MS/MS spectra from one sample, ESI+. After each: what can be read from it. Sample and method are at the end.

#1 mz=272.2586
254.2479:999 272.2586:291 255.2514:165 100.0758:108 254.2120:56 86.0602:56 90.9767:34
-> C16H34NO2+; most likely C16H33NO2 as [M+H]+. No structure assigned. (p = 0.80). Retention time: 4.3 min.
Ranked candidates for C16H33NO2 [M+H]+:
  CCCCCCCCCCCCN1CCOC(O)C1 (in silico) (11%)
  other (89%)
Peaks:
  m/z 86.0602 C4H8NO+
  m/z 100.0758 C5H10NO+
  m/z 254.2479 C16H32NO+ (loss of H2O)
  m/z 272.2586 precursor

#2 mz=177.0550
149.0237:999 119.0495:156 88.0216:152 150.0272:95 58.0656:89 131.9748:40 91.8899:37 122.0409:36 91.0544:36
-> The ion is C10H9O3+. Possibly formed in the source. (p = 0.96). Retention time: 4.4 min.
Peaks:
  m/z 119.0495 C8H7O+ (loss of C2H2O2)
  m/z 149.0237 C8H5O3+ (loss of C2H4)

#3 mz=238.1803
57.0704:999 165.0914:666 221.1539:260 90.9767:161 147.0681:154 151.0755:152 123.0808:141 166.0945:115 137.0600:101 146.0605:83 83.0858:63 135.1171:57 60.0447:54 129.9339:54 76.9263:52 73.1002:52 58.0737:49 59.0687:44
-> The ion is C14H24NO2+. (p = 1.00). Retention time: 5.3 min.
Peaks:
  m/z 57.0704 C4H9+
  m/z 83.0858 C6H11+
  m/z 123.0808 C8H11O+
  m/z 135.1171 C10H15+
  m/z 137.0600 C8H9O2+
  m/z 151.0755 C9H11O2+ (loss of C5H13N)
  m/z 165.0914 C10H13O2+ (loss of C4H11N)
  m/z 221.1539 C14H21O2+ (loss of NH3)

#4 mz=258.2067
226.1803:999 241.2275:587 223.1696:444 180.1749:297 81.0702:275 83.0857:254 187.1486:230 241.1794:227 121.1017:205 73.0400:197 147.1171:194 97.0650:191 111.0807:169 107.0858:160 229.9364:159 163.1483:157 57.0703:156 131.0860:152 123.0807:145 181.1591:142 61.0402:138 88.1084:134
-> The ion is C14H28NO3+. (p = 0.93). Retention time: 4.5 min.
Peaks:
  m/z 57.0703 C4H9+
  m/z 81.0702 C6H9+
  m/z 83.0857 C6H11+
  m/z 97.0650 C6H9O+
  m/z 107.0858 C8H11+
  m/z 111.0807 C7H11O+
  m/z 121.1017 C9H13+
  m/z 123.0807 C8H11O+
  m/z 131.0860 C10H11+
  m/z 147.1171 C11H15+
  m/z 163.1483 C12H19+ (loss of C2H9NO3)
  m/z 180.1749 C12H22N+ (loss of C2H6O3)
  m/z 181.1591 C12H21O+ (loss of C2H7NO2)
  m/z 187.1486 C14H19+ (loss of H9NO3)
  m/z 223.1696 C14H23O2+ (loss of H2O + NH3)
  m/z 226.1803 C13H24NO2+ (loss of CH4O)
  m/z 241.1794 C14H25O3+ (loss of NH3)

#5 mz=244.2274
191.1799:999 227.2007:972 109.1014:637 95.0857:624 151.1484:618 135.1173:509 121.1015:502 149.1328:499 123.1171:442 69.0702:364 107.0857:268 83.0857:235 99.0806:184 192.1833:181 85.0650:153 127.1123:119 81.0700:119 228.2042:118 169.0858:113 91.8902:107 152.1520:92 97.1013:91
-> The ion is C14H30NO2+. (p = 1.00). Retention time: 4.8 min.
Peaks:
  m/z 69.0702 C5H9+
  m/z 81.0700 C6H9+
  m/z 83.0857 C6H11+
  m/z 85.0650 C5H9O+
  m/z 95.0857 C7H11+
  m/z 97.1013 C7H13+
  m/z 99.0806 C6H11O+
  m/z 107.0857 C8H11+
  m/z 109.1014 C8H13+
  m/z 121.1015 C9H13+
  m/z 123.1171 C9H15+
  m/z 127.1123 C8H15O+
  m/z 149.1328 C11H17+ (loss of C3H13NO2)
  m/z 151.1484 C11H19+ (loss of C3H11NO2)
  m/z 191.1799 C14H23+ (loss of 2 H2O + NH3)
  m/z 227.2007 C14H27O2+ (loss of NH3)

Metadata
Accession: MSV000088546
